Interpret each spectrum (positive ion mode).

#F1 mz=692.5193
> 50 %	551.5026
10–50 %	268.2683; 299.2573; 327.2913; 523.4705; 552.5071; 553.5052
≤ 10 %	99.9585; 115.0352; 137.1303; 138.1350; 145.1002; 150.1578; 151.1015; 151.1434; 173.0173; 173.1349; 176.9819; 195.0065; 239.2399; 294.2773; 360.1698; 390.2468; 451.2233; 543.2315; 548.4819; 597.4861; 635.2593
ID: Fragments are those of a phosphatidylethanolamine. Mass fits PE 32:0, C37H74NO8P, as [M+H]+. Retention time: 12.2 min.
Fragment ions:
- 145.1002 C11H13+
- 294.2773 C19H36NO+
- 299.2573 C18H35O3+
- 523.4705 C33H63O4+
- 548.4819 C31H67NO4P+
- 551.5026 C35H67O4+
- 597.4861 C32H70O7P+ (C5H5NO lost)

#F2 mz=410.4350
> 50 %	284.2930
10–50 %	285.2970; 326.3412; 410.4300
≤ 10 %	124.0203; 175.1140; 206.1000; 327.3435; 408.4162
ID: C27H56NO+; most likely C27H55NO as [M+H]+. No structure assigned. Likely class: Fatty Acyls. Confidence 0.94. Retention time: 9.7 min.
Fragment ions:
- 284.2930 C18H38NO+
- 326.3412 C21H44NO+ (C6H12 lost)
Candidates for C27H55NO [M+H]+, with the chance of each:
- 13% N-nonyloctadecanamide, CCCCCCCCCCCCCCCCCC(=O)NCCCCCCCCC
- 4% N-(7-methyloctyl)octadecanamide, CCCCCCCCCCCCCCCCCC(=O)NCCCCCCC(C)C
- 83% something else

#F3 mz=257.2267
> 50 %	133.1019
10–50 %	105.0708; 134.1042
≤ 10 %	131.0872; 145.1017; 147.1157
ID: Ion formula C19H29+; adduct and structure open. Confidence 1.00. Retention time: 7.0 min.
Fragment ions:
- 105.0708 C8H9+
- 133.1019 C10H13+
- 145.1017 C11H13+
- 147.1157 C11H15+

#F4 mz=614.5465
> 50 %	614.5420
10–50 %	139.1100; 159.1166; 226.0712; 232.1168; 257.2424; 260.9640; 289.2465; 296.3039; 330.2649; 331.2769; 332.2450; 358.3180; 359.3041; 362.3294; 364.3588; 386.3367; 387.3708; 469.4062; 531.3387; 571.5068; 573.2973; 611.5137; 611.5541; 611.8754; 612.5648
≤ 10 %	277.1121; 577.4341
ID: No annotation. Retention time: 11.7 min.

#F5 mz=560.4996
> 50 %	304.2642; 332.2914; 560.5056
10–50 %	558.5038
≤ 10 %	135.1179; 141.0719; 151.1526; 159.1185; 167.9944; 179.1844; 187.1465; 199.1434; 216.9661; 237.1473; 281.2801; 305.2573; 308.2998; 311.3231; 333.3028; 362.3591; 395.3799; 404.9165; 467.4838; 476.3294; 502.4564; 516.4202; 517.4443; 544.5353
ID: C34H67NNaO3+; most likely C34H67NO3 as [M+Na]+. No structure assigned. Another ion of the same compound would help confirm this. Confidence 0.91. Retention time: 10.8 min.
Fragment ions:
- 135.1179 C10H15+
- 304.2642 C20H34NO+
- 332.2914 C20H39NNaO+
- 467.4838 C31H63O2+ (C3H4NNaO lost)
- 502.4564 C31H61NNaO2+ (C3H6O lost)
- 560.5056 C34H67NNaO3+ precursor

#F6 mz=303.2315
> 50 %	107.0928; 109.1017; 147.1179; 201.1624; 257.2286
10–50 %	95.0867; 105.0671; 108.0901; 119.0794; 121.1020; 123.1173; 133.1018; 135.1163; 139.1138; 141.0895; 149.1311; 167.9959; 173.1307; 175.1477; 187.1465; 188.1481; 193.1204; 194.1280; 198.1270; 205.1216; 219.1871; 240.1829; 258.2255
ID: Ion formula C20H31O2+; adduct and structure open. Confidence 1.00. Retention time: 9.2 min.
Fragment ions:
- 95.0867 C7H11+
- 109.1017 C8H13+
- 121.1020 C9H13+
- 123.1173 C9H15+
- 133.1018 C10H13+
- 135.1163 C10H15+
- 141.0895 C8H13O2+
- 147.1179 C11H15+
- 149.1311 C11H17+
- 175.1477 C13H19+
- 187.1465 C14H19+
- 201.1624 C15H21+
- 205.1216 C13H17O2+ (C7H14 lost)
Candidates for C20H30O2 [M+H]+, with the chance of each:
- 45% (5xi,9xi,13alpha)-Pimara-7,15-dien-18-oic acid, C=CC1(C)CCC2C(=CCC3C(C)(C(=O)O)CCCC23C)C1
- 55% something else

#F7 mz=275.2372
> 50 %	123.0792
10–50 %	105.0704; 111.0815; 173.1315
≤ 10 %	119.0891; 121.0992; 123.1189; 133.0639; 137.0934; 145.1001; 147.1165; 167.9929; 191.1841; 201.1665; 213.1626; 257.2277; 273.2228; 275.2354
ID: Ion formula C19H31O+; adduct and structure open. Confidence 0.96. Retention time: 7.7 min.
Fragment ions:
- 105.0704 C8H9+
- 111.0815 C7H11O+
- 123.0792 C8H11O+
- 133.0639 C9H9O+
- 145.1001 C11H13+
- 147.1165 C11H15+
- 173.1315 C13H17+
- 213.1626 C16H21+ (C3H10O lost)
- 257.2277 C19H29+ (H2O lost)
- 275.2354 C19H31O+ precursor

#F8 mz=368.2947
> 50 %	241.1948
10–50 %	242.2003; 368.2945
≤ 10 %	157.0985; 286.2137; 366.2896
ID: Ion formula C25H38NO+; adduct and structure open. Confidence 1.00. Retention time: 7.9 min.
Fragment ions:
- 241.1948 C18H25+

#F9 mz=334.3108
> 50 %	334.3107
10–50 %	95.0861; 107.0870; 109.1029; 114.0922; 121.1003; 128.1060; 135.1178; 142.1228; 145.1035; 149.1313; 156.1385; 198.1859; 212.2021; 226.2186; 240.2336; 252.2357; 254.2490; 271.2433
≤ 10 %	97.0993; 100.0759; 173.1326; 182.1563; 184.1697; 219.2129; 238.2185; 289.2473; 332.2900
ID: Ion formula C22H40NO+; adduct and structure open. Confidence 0.97. Retention time: 8.1 min.
Fragment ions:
- 95.0861 C7H11+
- 100.0759 C5H10NO+
- 114.0922 C6H12NO+
- 121.1003 C9H13+
- 128.1060 C7H14NO+
- 135.1178 C10H15+
- 142.1228 C8H16NO+
- 149.1313 C11H17+
- 156.1385 C9H18NO+
- 173.1326 C13H17+
- 184.1697 C11H22NO+
- 198.1859 C12H24NO+
- 212.2021 C13H26NO+
- 240.2336 C15H30NO+ (C7H10 lost)
- 254.2490 C16H32NO+ (C6H8 lost)
- 271.2433 C20H31+ (C2H9NO lost)
- 334.3107 C22H40NO+ precursor

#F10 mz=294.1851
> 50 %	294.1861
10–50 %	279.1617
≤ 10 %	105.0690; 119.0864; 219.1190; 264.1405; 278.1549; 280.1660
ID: Ion formula probably C20H24NO+. Confidence 0.69. Retention time: 7.0 min.
Fragment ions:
- 105.0690 C8H9+
- 119.0864 C9H11+
- 278.1549 C19H20NO+ (CH4 lost)
- 294.1861 C20H24NO+ precursor

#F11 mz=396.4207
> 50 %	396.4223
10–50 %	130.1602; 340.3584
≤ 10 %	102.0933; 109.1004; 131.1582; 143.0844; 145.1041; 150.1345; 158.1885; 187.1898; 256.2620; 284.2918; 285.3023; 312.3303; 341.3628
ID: C26H54NO+; most likely C26H53NO as [M+H]+. No structure assigned. Likely class: Fatty Acyls. Confidence 0.95. Retention time: 9.8 min.
Fragment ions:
- 109.1004 C8H13+
- 130.1602 C8H20N+
- 256.2620 C16H34NO+
- 340.3584 C22H46NO+ (C4H8 lost)
- 396.4223 C26H54NO+ precursor
Candidates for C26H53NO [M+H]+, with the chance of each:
- 24% N,N-dibutyloctadecanamide, CCCCCCCCCCCCCCCCCC(=O)N(CCCC)CCCC
- 21% N,N-bis(2-methylpropyl)octadecanamide, CCCCCCCCCCCCCCCCCC(=O)N(CC(C)C)CC(C)C
- 4% N,N-di(butan-2-yl)octadecanamide, CCCCCCCCCCCCCCCCCC(=O)N(C(C)CC)C(C)CC
- 51% something else

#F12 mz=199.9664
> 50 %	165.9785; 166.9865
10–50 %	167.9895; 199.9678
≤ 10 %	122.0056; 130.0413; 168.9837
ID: C7H6NS3+; most likely C7H5NS3 as [M+H]+. No structure assigned. Confidence 0.99. Retention time: 8.6 min.
Fragment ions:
- 122.0056 C6H4NS+ (CH2S2 lost)
- 165.9785 C7H4NS2+ (H2S lost)
- 199.9678 C7H6NS3+ precursor
Candidates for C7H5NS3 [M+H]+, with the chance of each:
- 32% 2-(disulfanyl)-1,3-benzothiazole, SSc1nc2ccccc2s1
- 68% something else

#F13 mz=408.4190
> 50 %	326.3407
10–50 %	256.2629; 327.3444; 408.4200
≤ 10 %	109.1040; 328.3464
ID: C27H54NO+; most likely C27H53NO as [M+H]+. No structure assigned. Likely class: Fatty Acyls. Confidence 0.93. Retention time: 9.5 min.
Fragment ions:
- 256.2629 C16H34NO+
- 326.3407 C21H44NO+ (C6H10 lost)
- 408.4200 C27H54NO+ precursor

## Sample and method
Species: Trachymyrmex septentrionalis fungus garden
MS platform: maXis
Sample metadata: material: fungus garden; extract: dichloromethane-methanol 2:1; method: reverse phase C18, ESI positive, maXis Q-TOF; latitude and longitude as deposited: 35.88 N, 78.76 W
Data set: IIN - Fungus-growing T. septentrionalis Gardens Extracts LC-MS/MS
